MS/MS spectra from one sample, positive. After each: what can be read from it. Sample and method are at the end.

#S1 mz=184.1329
100.1115	8	C6H14N+ (loss of C4H4O2)
121.1005	14	C9H13+ (loss of CH5NO2)
139.1110	16	C9H15O+ (loss of CH3NO)
156.1376	17	C9H18NO+ (loss of CO)
160.0300	14
166.1217	12	C10H16NO+ (loss of H2O)
184.1318	100	C10H18NO2+ (precursor)
Assignment: Ion formula C10H18NO2+; adduct and structure open. tR 257 s.

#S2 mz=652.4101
87.0438	14	C4H7O2+
89.0594	100	C4H9O2+
107.0700	8
131.0701	6	C6H11O3+
133.0857	100	C6H13O3+
177.1118	21	C8H17O4+
Assignment: [M+NH4]+ of C28H58O15. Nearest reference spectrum HO-PEG14-OH, OCCOCCOCCOCCOCCOCCOCCOCCOCCOCCOCCOCCOCCOCCO; the fit is partial, so an isomer is as likely. tR 258 s.

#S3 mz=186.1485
67.0539	31	C5H7+
71.0488	22	C4H7O+
81.0695	86	C6H9+
85.0644	55	C5H9O+
91.0539	13	C7H7+ (loss of C3H13NO2)
109.1009	22	C8H13+ (loss of C2H7NO2)
123.1165	89	C9H15+ (loss of CH5NO2)
133.1008	82	C10H13+ (loss of 2 H2O + NH3)
151.1114	70	C10H15O+ (loss of H2O + NH3)
156.0566	18
162.9672	12
168.1380	70	C10H18NO+ (loss of H2O)
169.1219	100	C10H17O2+ (loss of NH3)
186.1484	93	C10H20NO2+ (precursor)
Assignment: Ion formula C10H20NO2+; adduct and structure open. tR 279 s.

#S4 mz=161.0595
105.0695	3	C8H9+ (loss of C2O2)
119.0853	1
133.0645	1	C9H9O+ (loss of CO)
133.1008	1
161.0592	100	C10H9O2+ (precursor)
Assignment: Ion formula C10H9O2+; adduct and structure open. tR 284 s.

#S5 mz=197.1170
95.0489	3	C6H7O+
109.0642	3	C7H9O+ (loss of C4H8O2)
133.1008	4	C10H13+ (loss of CH2O2 + H2O)
135.1165	4	C10H15+ (loss of CH2O3)
137.0594	5	C8H9O2+ (loss of C3H8O)
137.0958	8	C9H13O+ (loss of C2H4O2)
151.1115	10	C10H15O+ (loss of CH2O2)
155.0701	4	C8H11O3+ (loss of C3H6)
155.1064	38	C9H15O2+ (loss of C2H2O)
161.0960	4	C11H13O+ (loss of 2 H2O)
169.1219	7	C10H17O2+ (loss of CO)
179.0701	5
179.1064	34	C11H15O2+ (loss of H2O)
197.1174	100	C11H17O3+ (precursor)
Assignment: Ion formula C11H17O3+; adduct and structure open. tR 285 s.

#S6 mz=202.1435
97.1008	7	C7H13+
107.0852	9	C8H11+ (loss of C2H9NO3)
125.0958	22	C8H13O+ (loss of C2H7NO2)
135.0801	11	C9H11O+ (loss of CH9NO2)
142.1224	11	C8H16NO+ (loss of C2H4O2)
152.1067	6	C9H14NO+ (loss of CH6O2)
153.0906	15	C9H13O2+ (loss of CH7NO)
170.1172	100	C9H16NO2+ (loss of CH4O)
171.1013	5	C9H15O3+ (loss of CH5N)
Assignment: Likely formula C10H19NO3 ([M+H]+, ion C10H20NO3+). Class: Fatty Acyls. tR 289 s.
Structure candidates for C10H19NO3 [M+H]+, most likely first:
- methyl 9-amino-9-oxononanoate, COC(=O)CCCCCCCC(N)=O: 42%
- 10-amino-10-oxodecanoic acid, NC(=O)CCCCCCCCC(=O)O: 3%
- 8-amino-3,6-dimethyl-8-oxooctanoic acid, CC(CCC(C)CC(=O)O)CC(N)=O: 3%
- other: 52%

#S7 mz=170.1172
67.0539	3	C5H7+
79.0538	5	C6H7+ (loss of C3H9NO2)
83.0851	12	C6H11+ (loss of C3H5NO2)
93.0695	5	C7H9+ (loss of C2H7NO2)
97.1007	29	C7H13+ (loss of C2H3NO2)
107.0850	34	C8H11+ (loss of CH5NO2)
109.1007	5	C8H13+ (loss of CH3NO2)
124.1116	18	C8H14N+ (loss of CH2O2)
125.0956	50	C8H13O+ (loss of CH3NO)
135.0800	28	C9H11O+ (loss of H2O + NH3)
142.1222	42	C8H16NO+ (loss of CO)
152.1065	17	C9H14NO+ (loss of H2O)
153.0905	24	C9H13O2+ (loss of NH3)
170.1170	100	C9H16NO2+ (precursor)
Assignment: Ion formula C9H16NO2+; adduct and structure open. Possibly formed in the source. tR 291 s.

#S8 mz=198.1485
69.0705	3	C5H9+
97.0644	4	C6H9O+
100.0753	3	C5H10NO+ (loss of C6H10O)
107.0850	4	C8H11+ (loss of C3H9NO2)
114.0911	4	C6H12NO+ (loss of C5H8O)
121.1012	3	C9H13+ (loss of C2H7NO2)
135.1165	29	C10H15+ (loss of CH5NO2)
152.1430	23	C10H18N+ (loss of CH2O2)
153.1271	20	C10H17O+ (loss of CH3NO)
163.1115	5	C11H15O+ (loss of H2O + NH3)
170.1536	18	C10H20NO+ (loss of CO)
180.1378	8	C11H18NO+ (loss of H2O)
181.1217	5	C11H17O2+ (loss of NH3)
198.1479	100	C11H20NO2+ (precursor)
Assignment: Ion formula C11H20NO2+; adduct and structure open. tR 301 s.

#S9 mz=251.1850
83.0851	5	C6H11+
89.0592	100	C4H9O2+
101.0956	14	C6H13O+
107.0698	11	C4H11O3+
133.0855	42	C6H13O3+
145.1218	14	C8H17O2+
151.0961	6	C6H15O4+
177.1116	6	C8H17O4+ (loss of C4H10O)
191.1043	16
195.1221	12	C8H19O5+ (loss of C4H8)
205.1219	5
233.1165	8
233.1521	6
251.1845	5	C12H27O5+ (precursor)
Assignment: C12H26O5, [M+H]+: Tetraethyleneglycol monobutyl ether or an isomer (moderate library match). CCCCOCCOCCOCCOCCO. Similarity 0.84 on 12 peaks. tR 307 s.

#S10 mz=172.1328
67.0539	11	C5H7+
95.0853	5	C7H11+ (loss of C2H7NO2)
109.1008	100	C8H13+ (loss of CH5NO2)
119.0853	8	C9H11+ (loss of 2 H2O + NH3)
137.0958	10	C9H13O+ (loss of H2O + NH3)
154.1223	21	C9H16NO+ (loss of H2O)
155.1063	56	C9H15O2+ (loss of NH3)
172.1319	44	C9H18NO2+ (precursor)
Assignment: Ion formula C9H18NO2+; adduct and structure open. Class: Lactones. tR 308 s.

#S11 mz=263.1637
147.0801	5	C10H11O+
161.1322	5	C12H17+
203.1427	7	C14H19O+ (loss of C2H4O2)
217.1583	31	C15H21O+ (loss of CH2O2)
221.1532	4	C14H21O2+ (loss of C2H2O)
245.1532	54	C16H21O2+ (loss of H2O)
263.1635	100	C16H23O3+ (precursor)
Assignment: Likely formula C16H22O3 ([M+H]+, ion C16H23O3+). tR 312 s.

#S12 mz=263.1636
147.0800	3
189.1266	1
203.1062	1
203.1425	3	C14H19O+ (loss of C2H4O2)
205.1218	5	C13H17O2+ (loss of C3H6O)
217.1218	1
217.1582	13	C15H21O+ (loss of CH2O2)
245.1198	2
245.1530	28	C16H21O2+ (loss of H2O)
263.1633	100	C16H23O3+ (precursor)
Assignment: Level 3: related to the [M+H-H2O]+ ion of delta-CEHC, Cc1cc(O)cc2c1OC(C)(CCC(=O)O)CC2, with +C2H6 (+30.0470 Da). (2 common, 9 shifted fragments) Ion formula C16H23O3+. The formula is firmer than the structure. tR 323 s.

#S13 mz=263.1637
109.0620	4
147.0800	5	C10H11O+
203.0703	5
203.1062	7	C13H15O2+ (loss of C3H8O)
203.1426	7	C14H19O+ (loss of C2H4O2)
205.1225	4	C13H17O2+ (loss of C3H6O)
217.1222	8	C14H17O2+ (loss of C2H6O)
217.1583	16	C15H21O+ (loss of CH2O2)
235.1319	4	C14H19O3+ (loss of C2H4)
235.1678	5	C15H23O2+ (loss of CO)
245.0808	4
245.1176	10
245.1530	33	C16H21O2+ (loss of H2O)
263.1637	100	C16H23O3+ (precursor)
Assignment: Ion formula C16H23O3+; adduct and structure open. tR 326 s.

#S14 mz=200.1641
67.0538	16	C5H7+
71.0488	16	C4H7O+
81.0695	64	C6H9+
85.0644	56	C5H9O+
95.0851	66	C7H11+
105.0694	15	C8H9+ (loss of C3H13NO2)
121.1008	14	C9H13+ (loss of C2H9NO2)
123.1164	21	C9H15+ (loss of C2H7NO2)
137.1321	24	C10H17+ (loss of CH5NO2)
147.1164	100	C11H15+ (loss of 2 H2O + NH3)
165.1269	96	C11H17O+ (loss of H2O + NH3)
182.1535	46	C11H20NO+ (loss of H2O)
183.1375	70	C11H19O2+ (loss of NH3)
200.1636	65	C11H22NO2+ (precursor)
Assignment: Ion formula C11H22NO2+; adduct and structure open. tR 331 s.

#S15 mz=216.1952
81.0694	10	C6H9+
83.0851	17	C6H11+
95.0850	7	C7H11+
97.0644	8	C6H9O+
97.1007	17	C7H13+
107.0850	11	C8H11+
111.0800	10	C7H11O+
121.1007	11	C9H13+ (loss of C3H13NO2)
125.0957	11
139.1114	7	C9H15O+ (loss of C3H11NO)
163.1477	100	C12H19+ (loss of 2 H2O + NH3)
181.1582	61	C12H21O+ (loss of H2O + NH3)
198.1847	33	C12H24NO+ (loss of H2O)
216.1956	10	C12H26NO2+ (precursor)
Assignment: Ion formula C12H26NO2+; adduct and structure open. tR 354 s.

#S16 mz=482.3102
186.1121	100	C9H16NO3+
230.1382	8	C11H20NO4+
446.2893	5	C26H40NO5+ (loss of 2 H2O)
464.2995	28	C26H42NO6+ (loss of H2O)
482.3107	21	C26H44NO7+ (precursor)
Assignment: Ion formula C26H44NO7+; adduct and structure open. tR 377 s.

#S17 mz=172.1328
67.0539	11	C5H7+
95.0852	7	C7H11+ (loss of C2H7NO2)
109.1008	100	C8H13+ (loss of CH5NO2)
111.9561	6
116.9714	4
119.0851	10	C9H11+ (loss of 2 H2O + NH3)
130.1221	4	C7H16NO+ (loss of C2H2O)
137.0960	13	C9H13O+ (loss of H2O + NH3)
144.0883	8
154.1224	34	C9H16NO+ (loss of H2O)
155.1063	51	C9H15O2+ (loss of NH3)
157.0967	5
172.1326	37	C9H18NO2+ (precursor)
Assignment: Ion formula C9H18NO2+; adduct and structure open. Class: Lactones. tR 379 s.

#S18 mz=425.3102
57.0332	8	C3H5O+
59.0488	100	C3H7O+
99.0801	8	C6H11O+
115.0751	11	C6H11O2+
117.0907	91	C6H13O2+
175.1326	20	C9H19O3+
233.1790	5
Assignment: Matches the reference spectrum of PPG (7). Formula C21H44O8, ion [M+H]+, structure CC(O)COC(C)COC(C)COC(C)COC(C)COC(C)COC(C)CO. Compound class: Organic oxygen compounds > Organooxygen compounds. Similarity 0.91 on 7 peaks. tR 393 s.

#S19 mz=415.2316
83.0851	9	C6H11+
97.1007	39	C7H13+
107.0849	12	C8H11+
125.0957	100	C8H13O+
135.0797	11	C9H11O+
143.1067	10	C8H15O2+
153.0904	11	C9H13O2+
171.1010	26	C9H15O3+
175.0951	7	C8H15O4+
189.1117	93	C9H17O4+
203.1266	8	C10H19O4+
227.1270	24	C12H19O4+
229.1409	10
415.2318	84	C21H35O8+ (precursor)
Assignment: Ion formula C21H35O8+; adduct and structure open. tR 415 s.

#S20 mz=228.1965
81.0695	18	C6H9+
83.0851	24	C6H11+
95.0852	56	C7H11+
97.1008	23	C7H13+
109.1008	53	C8H13+
119.0852	13	C9H11+
133.1010	17	C10H13+ (loss of C3H13NO2)
137.0959	12
151.1479	16	C11H19+ (loss of C2H7NO2)
175.1478	100	C13H19+ (loss of 2 H2O + NH3)
193.1584	53	C13H21O+ (loss of H2O + NH3)
210.1848	48	C13H24NO+ (loss of H2O)
211.1688	20	C13H23O2+ (loss of NH3)
228.1956	41	C13H26NO2+ (precursor)
Assignment: Likely formula C13H25NO2 ([M+H]+, ion C13H26NO2+). Class: Fatty Acyls. tR 422 s.
Structure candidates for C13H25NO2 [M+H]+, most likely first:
- 13-aminotridec-8-enoic acid, NCCCCC=CCCCCCCC(=O)O: 32%
- other: 68%

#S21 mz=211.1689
81.0695	10	C6H9+
83.0852	10	C6H11+
95.0852	22	C7H11+
97.0644	12	C6H9O+
97.1008	10	C7H13+
109.1008	23	C8H13+
119.0853	9
133.1009	15	C10H13+ (loss of C3H10O2)
147.1166	10	C11H15+ (loss of C2H8O2)
149.1322	8	C11H17+ (loss of C2H6O2)
151.1478	11	C11H19+ (loss of C2H4O2)
175.1478	65	C13H19+ (loss of 2 H2O)
193.1583	40	C13H21O+ (loss of H2O)
211.1691	100	C13H23O2+ (precursor)
Assignment: Ion formula C13H23O2+; adduct and structure open. tR 429 s.

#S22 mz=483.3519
57.0332	5	C3H5O+
59.0489	100	C3H7O+
99.0799	6	C6H11O+
101.0955	5	C6H13O+
115.0752	10	C6H11O2+
117.0907	96	C6H13O2+
175.1327	19	C9H19O3+
229.1447	4
233.1788	4
Assignment: Level 2: PPG (8) | C24H50O9 | [M+H]+ | CC(O)COC(C)COC(C)COC(C)COC(C)COC(C)COC(C)COC(C)CO. Belongs to Organic oxygen compounds / Organooxygen compounds. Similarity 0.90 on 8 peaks. tR 432 s.

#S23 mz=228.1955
81.0696	19	C6H9+
83.0852	24	C6H11+
95.0852	61	C7H11+
97.1008	25	C7H13+
109.1009	55	C8H13+
111.0801	12	C7H11O+
119.0853	13	C9H11+
133.1009	21	C10H13+ (loss of C3H13NO2)
151.1479	17	C11H19+ (loss of C2H7NO2)
175.1479	100	C13H19+ (loss of 2 H2O + NH3)
193.1584	52	C13H21O+ (loss of H2O + NH3)
210.1850	53	C13H24NO+ (loss of H2O)
211.1690	17	C13H23O2+ (loss of NH3)
228.1954	41	C13H26NO2+ (precursor)
Assignment: Ion formula C13H26NO2+; adduct and structure open. Class: Fatty Acyls. tR 434 s.

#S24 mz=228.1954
81.0695	17	C6H9+
83.0852	24	C6H11+
95.0851	51	C7H11+
97.1008	21	C7H13+
109.1008	45	C8H13+
119.0850	11	C9H11+
133.1009	14	C10H13+ (loss of C3H13NO2)
147.1159	11	C11H15+ (loss of C2H11NO2)
151.1479	14	C11H19+ (loss of C2H7NO2)
175.1477	79	C13H19+ (loss of 2 H2O + NH3)
193.1583	42	C13H21O+ (loss of H2O + NH3)
210.1846	100	C13H24NO+ (loss of H2O)
211.1690	14	C13H23O2+ (loss of NH3)
228.1965	71	C13H26NO2+ (precursor)
Assignment: Ion formula C13H26NO2+; adduct and structure open. Class: Fatty Acyls. tR 436 s.

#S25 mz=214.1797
57.0707	28	C4H9+
71.0852	56	C5H11+
74.0602	24	C3H8NO+
81.0699	27	C6H9+
85.1008	61	C6H13+
95.0851	65	C7H11+
109.1010	22	C8H13+
161.1318	80	C12H17+ (loss of 2 H2O + NH3)
179.1428	44	C12H19O+ (loss of H2O + NH3)
196.1688	86	C12H22NO+ (loss of H2O)
197.1537	26	C12H21O2+ (loss of NH3)
211.0550	32
214.1806	100	C12H24NO2+ (precursor)
Assignment: Ion formula C12H24NO2+; adduct and structure open. tR 452 s.

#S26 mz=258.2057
163.1479	16	C12H19+ (loss of C2H9NO3)
173.1317	8	C13H17+ (loss of CH11NO3)
180.1748	10	C12H22N+ (loss of C2H6O3)
181.1582	15	C12H21O+ (loss of C2H7NO2)
190.0411	5
198.1847	6	C12H24NO+ (loss of C2H4O2)
198.2202	6
214.0406	15
222.0449	6
226.1795	100	C13H24NO2+ (loss of CH4O)
228.0567	7
238.0415	10
242.0358	9
255.0219	6
Assignment: Likely formula C14H27NO3 ([M+H]+, ion C14H28NO3+). Class: Fatty Acyls. tR 476 s.
Structure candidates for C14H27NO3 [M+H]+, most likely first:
- COC(=O)CCCCCCCCCCCC(N)=O (in silico): 8%
- 14-amino-14-oxotetradecanoic acid, NC(=O)CCCCCCCCCCCCC(=O)O (in silico): 3%
- other: 89%

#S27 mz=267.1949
85.0644	7	C5H9O+
95.0851	4	C7H11+
99.0800	7	C6H11O+
100.0753	8
109.1008	4	C8H13+
123.0801	7	C8H11O+
133.1009	5	C10H13+
137.0958	14	C9H13O+
147.1163	5	C11H15+
149.0957	4	C10H13O+
151.1114	11	C10H15O+
231.1741	5	C16H23O+ (loss of 2 H2O)
249.1844	53	C16H25O2+ (loss of H2O)
267.1946	100	C16H27O3+ (precursor)
Assignment: Ion formula C16H27O3+; adduct and structure open. tR 485 s.
Structure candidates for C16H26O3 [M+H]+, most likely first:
- 5-Pentyl-2-furanheptanoic acid, CCCCCc1ccc(CCCCCCC(=O)O)o1: 10%
- 3,4-Dimethyl-5-propyl-2-furanheptanoic acid, CCCc1oc(CCCCCCC(=O)O)c(C)c1C: 3%
- other: 87%

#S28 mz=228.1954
81.0695	8	C6H9+
83.0851	11	C6H11+
95.0851	26	C7H11+
97.1008	10	C7H13+
109.1008	23	C8H13+
111.0800	5	C7H11O+
119.0852	6	C9H11+
133.1009	8	C10H13+ (loss of C3H13NO2)
151.1478	6	C11H19+ (loss of C2H7NO2)
175.1478	40	C13H19+ (loss of 2 H2O + NH3)
193.1583	20	C13H21O+ (loss of H2O + NH3)
210.1848	100	C13H24NO+ (loss of H2O)
211.1689	7	C13H23O2+ (loss of NH3)
228.1954	51	C13H26NO2+ (precursor)
Assignment: Ion formula C13H26NO2+; adduct and structure open. Class: Fatty Acyls. tR 492 s.

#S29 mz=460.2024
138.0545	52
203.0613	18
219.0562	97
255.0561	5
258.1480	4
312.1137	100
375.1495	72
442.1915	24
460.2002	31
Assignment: Formula only (level 4): C28H30NO3P, [M+H]+. tR 498 s.

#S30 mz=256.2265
81.0694	40	C6H9+
83.0850	47	C6H11+
95.0850	75	C7H11+
97.1007	81	C7H13+
109.1007	53	C8H13+
111.1163	45	C8H15+
121.1007	49	C9H13+
123.1163	40	C9H15+
139.1112	37	C9H15O+
147.1163	33
203.1787	95	C15H23+ (loss of 2 H2O + NH3)
221.1893	60	C15H25O+ (loss of H2O + NH3)
238.2157	100	C15H28NO+ (loss of H2O)
256.2269	58	C15H30NO2+ (precursor)
Assignment: Ion formula C15H30NO2+; adduct and structure open. tR 507 s.

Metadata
Source given for the study: environmental samples
Mass spectrometer: LTQ Orbitrap Elite
Sample metadata: material: sea spray aerosol on filter
Dataset: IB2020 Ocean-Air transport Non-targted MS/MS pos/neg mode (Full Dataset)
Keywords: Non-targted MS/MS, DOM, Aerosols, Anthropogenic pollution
